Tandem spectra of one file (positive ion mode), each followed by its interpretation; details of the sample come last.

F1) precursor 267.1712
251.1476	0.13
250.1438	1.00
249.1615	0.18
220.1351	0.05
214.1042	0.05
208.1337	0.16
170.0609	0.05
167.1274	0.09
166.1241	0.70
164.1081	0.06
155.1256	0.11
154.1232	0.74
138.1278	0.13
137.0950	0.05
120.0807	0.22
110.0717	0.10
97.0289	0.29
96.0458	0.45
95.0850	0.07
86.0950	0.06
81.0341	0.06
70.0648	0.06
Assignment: Ion formula C14H23N2O3+; adduct and structure open. tR 2.9 min.
Annotated peaks: 250.1438: C14H20NO3+ loss of NH3 | 249.1615: C14H21N2O2+ loss of H2O | 220.1351: C13H18NO2+ loss of CH5NO | 208.1337: C12H18NO2+ loss of C2H5NO | 166.1241: C10H16NO+ loss of C4H7NO2 | 164.1081: C10H14NO+ loss of C4H9NO2 | 154.1232: C9H16NO+ loss of C5H7NO2 | 138.1278: C9H16N+ loss of C5H7NO3 | 120.0807: C8H10N+ loss of C6H13NO3 | 97.0289: C5H5O2+ loss of C9H18N2O | 96.0458: C5H6NO+ loss of C9H17NO2 | 95.0850: C7H11+ loss of C7H12N2O3 | 81.0341: C5H5O+ loss of C9H18N2O2 | 70.0648: C4H8N+ loss of C10H15NO3

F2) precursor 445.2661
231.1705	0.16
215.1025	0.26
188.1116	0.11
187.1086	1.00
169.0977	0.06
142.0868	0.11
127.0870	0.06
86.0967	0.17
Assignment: C20H37N4O7+; most likely C20H36N4O7 as [M+H]+. No structure assigned. tR 3.0 min.
Chance of each structure for C20H36N4O7 [M+H]+: CC(C)CC(NC(=O)C(NC(=O)C(N)CC(=O)O)C(C)C)C(=O)NC(C(=O)O)C(C)C (in silico): 16% | CCC(C)C(NC(=O)C(NC(=O)C(N)CC(=O)O)C(C)C)C(=O)NC(C(=O)O)C(C)C (in silico): 5% | none of these: 79%
Annotated peaks: 231.1705: C11H23N2O3+ | 215.1025: C9H15N2O4+ | 187.1086: C8H15N2O3+ | 169.0977: C8H13N2O2+ | 142.0868: C7H12NO2+ | 127.0870: C6H11N2O+ | 86.0967: C5H12N+

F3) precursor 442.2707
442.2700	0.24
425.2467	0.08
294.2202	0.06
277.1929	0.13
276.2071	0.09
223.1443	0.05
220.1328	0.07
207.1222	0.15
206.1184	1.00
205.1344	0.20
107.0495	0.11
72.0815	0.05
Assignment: C25H36N3O4+; most likely C25H35N3O4 as [M+H]+. No structure assigned. tR 3.1 min.
Chance of each structure for C25H35N3O4 [M+H]+: NCCCCN(CCCNC(=O)CCc1ccc(O)cc1)C(=O)CCc1ccc(O)cc1 (in silico): 11% | O=C(CCc1ccc(O)cc1)NCCCCNCCCNC(=O)CCc1ccc(O)cc1 (in silico): 5% | none of these: 84%
Annotated peaks: 442.2700: C25H36N3O4+ (precursor) | 425.2467: C25H33N2O4+ loss of NH3 | 277.1929: C16H25N2O2+ loss of C9H11NO2 | 276.2071: C16H26N3O+ loss of C9H10O3 | 223.1443: C12H19N2O2+ | 206.1184: C12H16NO2+ | 205.1344: C12H17N2O+ | 107.0495: C7H7O+ | 72.0815: C4H10N+

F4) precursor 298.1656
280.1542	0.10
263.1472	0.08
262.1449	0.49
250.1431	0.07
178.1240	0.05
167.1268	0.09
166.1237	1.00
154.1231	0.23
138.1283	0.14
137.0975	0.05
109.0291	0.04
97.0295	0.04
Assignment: Ion formula C15H24NO5+; adduct and structure open. tR 3.1 min.
Annotated peaks: 280.1542: C15H22NO4+ loss of H2O | 262.1449: C15H20NO3+ loss of 2 H2O | 178.1240: C11H16NO+ loss of C4H8O4 | 166.1237: C10H16NO+ loss of C5H8O4 | 154.1231: C9H16NO+ loss of C6H8O4 | 138.1283: C9H16N+ loss of C6H8O5 | 137.0975: C9H13O+ loss of C6H11NO4 | 109.0291: C6H5O2+ loss of C9H19NO3 | 97.0295: C5H5O2+

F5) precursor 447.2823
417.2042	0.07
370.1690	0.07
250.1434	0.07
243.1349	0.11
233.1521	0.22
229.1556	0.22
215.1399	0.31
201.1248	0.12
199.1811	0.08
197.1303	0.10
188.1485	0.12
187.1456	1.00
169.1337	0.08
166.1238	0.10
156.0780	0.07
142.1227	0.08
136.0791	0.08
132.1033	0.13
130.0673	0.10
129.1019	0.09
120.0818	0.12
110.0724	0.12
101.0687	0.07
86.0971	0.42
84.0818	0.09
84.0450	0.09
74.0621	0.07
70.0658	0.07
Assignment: C20H39N4O7+; most likely C20H38N4O7 as [M+H]+. No structure assigned. tR 3.2 min.
Annotated peaks: 243.1349: C11H19N2O4+ | 233.1521: C13H19N3O+• | 229.1556: C11H21N2O3+ | 215.1399: C10H19N2O3+ | 201.1248: C9H17N2O3+ | 199.1811: C11H23N2O+ | 197.1303: C10H17N2O2+ | 187.1456: C9H19N2O2+ | 169.1337: C9H17N2O+ | 166.1238: C10H16NO+ | 156.0780: C6H10N3O2+ | 142.1227: C8H16NO+ | 132.1033: C6H14NO2+ | 129.1019: C6H13N2O+ | 120.0818: C8H10N+ | 110.0724: C5H8N3+ | 86.0971: C5H12N+ | 84.0818: C5H10N+ | 84.0450: C4H6NO+ | 70.0658: C4H8N+

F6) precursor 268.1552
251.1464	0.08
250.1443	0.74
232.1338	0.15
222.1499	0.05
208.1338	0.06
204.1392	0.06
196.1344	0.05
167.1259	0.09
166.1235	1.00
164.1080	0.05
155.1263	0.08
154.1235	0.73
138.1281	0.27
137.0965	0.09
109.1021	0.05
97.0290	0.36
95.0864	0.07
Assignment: C14H22NO4+; most likely C14H21NO4 as [M+H]+. No structure assigned. tR 3.3 min.
Annotated peaks: 250.1443: C14H20NO3+ loss of H2O | 232.1338: C14H18NO2+ loss of 2 H2O | 222.1499: C13H20NO2+ loss of CH2O2 | 208.1338: C12H18NO2+ loss of C2H4O2 | 204.1392: C13H18NO+ loss of CH2O2 + H2O | 196.1344: C11H18NO2+ loss of C3H4O2 | 166.1235: C10H16NO+ loss of C4H6O3 | 164.1080: C10H14NO+ loss of C4H8O3 | 154.1235: C9H16NO+ loss of C5H6O3 | 138.1281: C9H16N+ loss of C5H6O4 | 137.0965: C9H13O+ loss of C5H9NO3 | 109.1021: C8H13+ loss of C6H9NO4 | 97.0290: C5H5O2+ loss of C9H17NO2 | 95.0864: C7H11+ loss of C7H11NO4

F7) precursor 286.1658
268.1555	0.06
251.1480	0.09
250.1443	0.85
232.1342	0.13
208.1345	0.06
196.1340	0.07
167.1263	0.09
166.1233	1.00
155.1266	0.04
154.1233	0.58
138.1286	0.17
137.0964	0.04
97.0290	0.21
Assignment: C14H24NO5+; most likely C14H23NO5 as [M+H]+. No structure assigned. tR 3.3 min.
Annotated peaks: 268.1555: C14H22NO4+ loss of H2O | 250.1443: C14H20NO3+ loss of 2 H2O | 232.1342: C14H18NO2+ loss of 3 H2O | 208.1345: C12H18NO2+ loss of C2H6O3 | 196.1340: C11H18NO2+ loss of C3H6O3 | 166.1233: C10H16NO+ loss of C4H8O4 | 154.1233: C9H16NO+ loss of C5H8O4 | 138.1286: C9H16N+ loss of C5H8O5 | 137.0964: C9H13O+ loss of C5H11NO4 | 97.0290: C5H5O2+ loss of C9H19NO3

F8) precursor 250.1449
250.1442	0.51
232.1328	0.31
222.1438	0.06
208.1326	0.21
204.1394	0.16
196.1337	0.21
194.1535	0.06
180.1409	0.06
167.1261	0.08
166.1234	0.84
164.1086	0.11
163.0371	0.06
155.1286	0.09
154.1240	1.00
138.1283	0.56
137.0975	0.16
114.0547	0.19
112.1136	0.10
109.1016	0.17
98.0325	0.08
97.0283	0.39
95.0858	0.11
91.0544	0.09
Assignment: Ion formula C14H20NO3+; adduct and structure open. tR 3.3 min.
Annotated peaks: 250.1442: C14H20NO3+ (precursor) | 204.1394: C13H18NO+ loss of CH2O2 | 196.1337: C11H18NO2+ loss of C3H2O | 166.1234: C10H16NO+ loss of C4H4O2 | 164.1086: C10H14NO+ loss of C4H6O2 | 154.1240: C9H16NO+ loss of C5H4O2 | 138.1283: C9H16N+ loss of C5H4O3 | 137.0975: C9H13O+ loss of C5H7NO2 | 114.0547: C5H8NO2+ loss of C9H12O | 109.1016: C8H13+ loss of C6H7NO3 | 97.0283: C5H5O2+ loss of C9H15NO | 95.0858: C7H11+ loss of C7H9NO3 | 91.0544: C7H7+ loss of C7H13NO3

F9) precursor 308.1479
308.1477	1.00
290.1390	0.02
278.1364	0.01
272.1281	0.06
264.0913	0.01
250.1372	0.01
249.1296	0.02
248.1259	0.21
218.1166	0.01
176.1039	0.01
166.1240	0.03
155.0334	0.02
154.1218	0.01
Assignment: C14H23NNaO5+; most likely C14H23NO5 as [M+Na]+. No structure assigned. tR 3.3 min.
Annotated peaks: 308.1477: C14H23NNaO5+ (precursor) | 290.1390: C14H21NNaO4+ loss of H2O | 278.1364: C13H21NNaO4+ loss of CH2O | 248.1259: C12H19NNaO3+ loss of C2H4O2 | 218.1166: C11H17NNaO2+ loss of C3H6O3 | 166.1240: C10H16NO+ loss of C4H7NaO4 | 154.1218: C7H17NNaO+ loss of C7H6O4

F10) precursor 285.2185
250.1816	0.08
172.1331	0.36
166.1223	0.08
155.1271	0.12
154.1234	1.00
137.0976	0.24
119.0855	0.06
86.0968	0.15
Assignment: C15H29N2O3+; most likely C15H28N2O3 as [M+H]+. No structure assigned. tR 3.5 min.
Chance of each structure for C15H28N2O3 [M+H]+: CC(C)CC(N)C(=O)NCC1(CC(=O)O)CCCCC1: 32% | none of these: 68%
Annotated peaks: 250.1816: C15H24NO2+ loss of H2O + NH3 | 172.1331: C9H18NO2+ loss of C6H11NO | 154.1234: C9H16NO+ loss of C6H13NO2 | 137.0976: C9H13O+ loss of C6H16N2O2 | 119.0855: C9H11+ loss of C6H18N2O3 | 86.0968: C5H12N+ loss of C10H17NO3

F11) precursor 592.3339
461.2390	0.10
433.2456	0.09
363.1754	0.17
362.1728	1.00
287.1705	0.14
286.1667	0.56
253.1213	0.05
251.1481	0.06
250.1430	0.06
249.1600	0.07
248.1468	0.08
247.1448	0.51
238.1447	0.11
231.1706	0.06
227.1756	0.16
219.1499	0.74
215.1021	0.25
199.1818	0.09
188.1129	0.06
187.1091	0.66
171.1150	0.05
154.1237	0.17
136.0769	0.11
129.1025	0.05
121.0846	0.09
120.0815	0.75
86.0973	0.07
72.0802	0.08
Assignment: C29H46N5O8+; most likely C29H45N5O8 as [M+H]+. No structure assigned. tR 3.6 min.
Chance of each structure for C29H45N5O8 [M+H]+: CCC(C)C(NC(=O)C(NC(=O)C(Cc1ccccc1)NC(=O)C(NC(=O)C(N)CC(=O)O)C(C)C)C(C)C)C(=O)O (in silico): 5% | CC(C)CC(NC(=O)C(NC(=O)C(Cc1ccccc1)NC(=O)C(NC(=O)C(N)CC(=O)O)C(C)C)C(C)C)C(=O)O (in silico): 5% | none of these: 90%
Annotated peaks: 461.2390: C23H33N4O6+ loss of C6H13NO2 | 433.2456: C22H33N4O5+ loss of C7H13NO3 | 362.1728: C18H24N3O5+ | 249.1600: C14H21N2O2+ | 247.1448: C14H19N2O2+ | 238.1447: C13H20NO3+ | 231.1706: C11H23N2O3+ | 227.1756: C12H23N2O2+ | 219.1499: C13H19N2O+ | 215.1021: C7H13N5O3+• | 199.1818: C11H23N2O+ | 187.1091: C8H15N2O3+ | 154.1237: C9H16NO+ | 136.0769: C8H10NO+ | 129.1025: C6H13N2O+ | 120.0815: C8H10N+ | 86.0973: C5H12N+ | 72.0802: C4H10N+

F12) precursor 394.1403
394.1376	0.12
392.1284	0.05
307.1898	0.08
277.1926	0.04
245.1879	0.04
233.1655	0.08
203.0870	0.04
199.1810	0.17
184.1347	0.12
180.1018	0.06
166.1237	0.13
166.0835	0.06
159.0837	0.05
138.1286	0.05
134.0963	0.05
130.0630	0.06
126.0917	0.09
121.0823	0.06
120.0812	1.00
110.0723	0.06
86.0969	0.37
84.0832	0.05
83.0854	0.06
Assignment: Best structure, with high confidence: Trazodone, O=c1n(CCCN2CCN(c3cccc(Cl)c3)CC2)nc2ccccn12 (C19H22ClN5O, [M+Na]+). This ion alone may not settle the call. tR 3.7 min.
Annotated peaks: 394.1376: C19H22ClN5NaO+ (precursor) | 233.1655: C14H21N2O+ loss of C5HClN3Na | 203.0870: C16H11+ loss of C3H11ClN5NaO | 180.1018: C5H15ClN5+ | 166.1237: C10H16NO+ | 138.1286: C9H16N+ | 134.0963: C9H12N+ | 130.0630: C7H9NNa+ | 126.0917: C7H12NO+ | 120.0812: C8H10N+ | 110.0723: C5H8N3+ | 86.0969: C5H12N+ | 83.0854: C6H11+

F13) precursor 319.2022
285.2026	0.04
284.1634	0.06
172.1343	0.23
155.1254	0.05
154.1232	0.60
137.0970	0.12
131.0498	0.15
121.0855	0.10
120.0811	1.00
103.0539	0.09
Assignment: C18H27N2O3+; most likely C18H26N2O3 as [M+H]+. No structure assigned. Likely class: Carboxylic acids and derivatives. tR 3.7 min.
Chance of each structure for C18H26N2O3 [M+H]+: NC(Cc1ccccc1)C(=O)NCC1(CC(=O)O)CCCCC1: 46% | none of these: 54%
Annotated peaks: 172.1343: C9H18NO2+ loss of C9H9NO | 154.1232: C9H16NO+ loss of C9H11NO2 | 137.0970: C9H13O+ loss of C9H14N2O2 | 131.0498: C9H7O+ loss of C9H20N2O2 | 120.0811: C8H10N+ loss of C10H17NO3 | 103.0539: C8H7+

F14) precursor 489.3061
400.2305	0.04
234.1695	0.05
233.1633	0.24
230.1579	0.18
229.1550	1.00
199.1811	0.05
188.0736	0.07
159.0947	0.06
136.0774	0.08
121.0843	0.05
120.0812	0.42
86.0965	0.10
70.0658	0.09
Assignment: C26H41N4O5+; most likely C26H40N4O5 as [M+H]+. No structure assigned. tR 3.8 min.
Chance of each structure for C26H40N4O5 [M+H]+: CCC(C)C(NC(=O)C1CCCN1C(=O)C(NC(=O)C(N)Cc1ccccc1)C(C)CC)C(=O)O (in silico): 7% | CCC(C)C(NC(=O)C1CCCN1C(=O)C(CC(C)C)NC(=O)C(N)Cc1ccccc1)C(=O)O (in silico): 5% | CCC(C)C(NC(=O)C(N)Cc1ccccc1)C(=O)N1CCCC1C(=O)NC(CC(C)C)C(=O)O (in silico): 4% | none of these: 84%
Annotated peaks: 229.1550: C11H21N2O3+ | 199.1811: C11H23N2O+ | 120.0812: C8H10N+ | 86.0965: C5H12N+ | 70.0658: C4H8N+

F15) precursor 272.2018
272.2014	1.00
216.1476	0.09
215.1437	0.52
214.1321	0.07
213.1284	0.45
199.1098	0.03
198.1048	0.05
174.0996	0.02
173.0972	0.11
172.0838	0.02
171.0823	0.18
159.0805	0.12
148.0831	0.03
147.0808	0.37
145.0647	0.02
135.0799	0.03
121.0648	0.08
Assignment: Ion formula C18H26NO+; adduct and structure open. tR 3.9 min.
Annotated peaks: 272.2014: C18H26NO+ (precursor) | 215.1437: C15H19O+ loss of C3H7N | 213.1284: C15H17O+ loss of C3H9N | 198.1048: C14H14O+• | 173.0972: C12H13O+ loss of C6H13N | 159.0805: C11H11O+ loss of C7H15N | 147.0808: C10H11O+ loss of C8H15N | 145.0647: C10H9O+ loss of C8H17N | 121.0648: C8H9O+ loss of C10H17N

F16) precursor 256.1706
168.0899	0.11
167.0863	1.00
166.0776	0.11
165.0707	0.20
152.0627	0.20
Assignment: Ion formula C17H22NO+; adduct and structure open. tR 4.0 min.
Annotated peaks: 167.0863: C13H11+ loss of C4H11NO | 166.0776: C13H10+• | 152.0627: C12H8+•

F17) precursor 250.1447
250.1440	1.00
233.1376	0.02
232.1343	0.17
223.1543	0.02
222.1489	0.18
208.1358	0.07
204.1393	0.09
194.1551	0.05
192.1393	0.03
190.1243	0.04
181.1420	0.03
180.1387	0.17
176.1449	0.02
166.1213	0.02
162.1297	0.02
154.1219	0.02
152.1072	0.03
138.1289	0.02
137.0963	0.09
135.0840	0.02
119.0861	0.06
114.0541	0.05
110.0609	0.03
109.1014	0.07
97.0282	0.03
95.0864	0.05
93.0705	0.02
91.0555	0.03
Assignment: Ion formula C14H20NO3+; adduct and structure open. tR 4.0 min.
Annotated peaks: 250.1440: C14H20NO3+ (precursor) | 232.1343: C14H18NO2+ loss of H2O | 222.1489: C13H20NO2+ loss of CO | 204.1393: C13H18NO+ loss of CH2O2 | 194.1551: C12H20NO+ loss of C2O2 | 192.1393: C12H18NO+ loss of C2H2O2 | 190.1243: C12H16NO+ loss of C2H4O2 | 180.1387: C11H18NO+ loss of C3H2O2 | 176.1449: C12H18N+ loss of C2H2O3 | 152.1072: C9H14NO+ loss of C5H6O2 | 138.1289: C9H16N+ loss of C5H4O3 | 137.0963: C9H13O+ loss of C5H7NO2 | 119.0861: C9H11+ loss of C5H9NO3 | 110.0609: C6H8NO+ loss of C8H12O2 | 109.1014: C8H13+ loss of C6H7NO3 | 97.0282: C5H5O2+ loss of C9H15NO | 95.0864: C7H11+ loss of C7H9NO3 | 93.0705: C7H9+ loss of C7H11NO3 | 91.0555: C7H7+ loss of C7H13NO3

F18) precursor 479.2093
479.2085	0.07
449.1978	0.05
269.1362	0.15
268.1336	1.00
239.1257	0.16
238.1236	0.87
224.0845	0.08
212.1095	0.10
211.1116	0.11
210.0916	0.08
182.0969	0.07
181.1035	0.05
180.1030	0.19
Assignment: C28H32ClN2O3+; most likely C28H31ClN2O3 as [M+H]+. No structure assigned. tR 4.4 min.
Annotated peaks: 479.2085: C28H32ClN2O3+ (precursor) | 268.1336: C17H18NO2+ | 238.1236: C16H16NO+ | 224.0845: C12H15ClNO+ | 210.0916: C14H12NO+ | 182.0969: C13H12N+ | 180.1030: C10H14NO2+

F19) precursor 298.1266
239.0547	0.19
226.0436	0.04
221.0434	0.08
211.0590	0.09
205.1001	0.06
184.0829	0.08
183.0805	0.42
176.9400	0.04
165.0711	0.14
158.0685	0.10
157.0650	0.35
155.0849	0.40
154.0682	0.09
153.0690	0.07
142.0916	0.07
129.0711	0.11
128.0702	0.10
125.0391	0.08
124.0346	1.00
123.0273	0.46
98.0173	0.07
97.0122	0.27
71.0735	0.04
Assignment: Ion formula C18H20NOS+; adduct and structure open. Likely class: Naphthalenes. tR 4.5 min.
Annotated peaks: 239.0547: C15H11OS+ loss of C3H9N | 221.0434: C15H9S+ loss of C3H11NO | 211.0590: C14H11S+ loss of C4H9NO | 183.0805: C13H11O+ loss of C5H9NS | 165.0711: C13H9+ loss of C5H11NOS | 157.0650: C11H9O+ loss of C7H11NS | 129.0711: C10H9+ loss of C8H11NOS | 124.0346: C7H8S+• | 123.0273: C7H7S+ loss of C11H13NO

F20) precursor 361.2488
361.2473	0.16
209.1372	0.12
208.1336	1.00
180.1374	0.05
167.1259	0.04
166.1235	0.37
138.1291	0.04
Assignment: C21H33N2O3+; most likely C21H32N2O3 as [M+H]+. No structure assigned. tR 5.4 min.
Chance of each structure for C21H32N2O3 [M+H]+: O=C(CN1CC2(CCCCC2)CC1=O)CN1CC2(CCCCC2)CC1=O (in silico): 13% | none of these: 87%
Annotated peaks: 361.2473: C21H33N2O3+ (precursor) | 208.1336: C12H18NO2+ loss of C9H15NO | 166.1235: C10H16NO+ loss of C11H17NO2 | 138.1291: C9H16N+

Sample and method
Organism: Homo sapiens
Acquired on: maXis
Preparation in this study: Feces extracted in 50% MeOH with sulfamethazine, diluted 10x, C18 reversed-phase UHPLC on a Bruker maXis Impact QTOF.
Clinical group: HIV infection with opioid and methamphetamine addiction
Treatment: no buffer
Material: feces
Extract: 50% methanol
Method: C18 RP-UHPLC, Bruker maXis Impact
Dataset: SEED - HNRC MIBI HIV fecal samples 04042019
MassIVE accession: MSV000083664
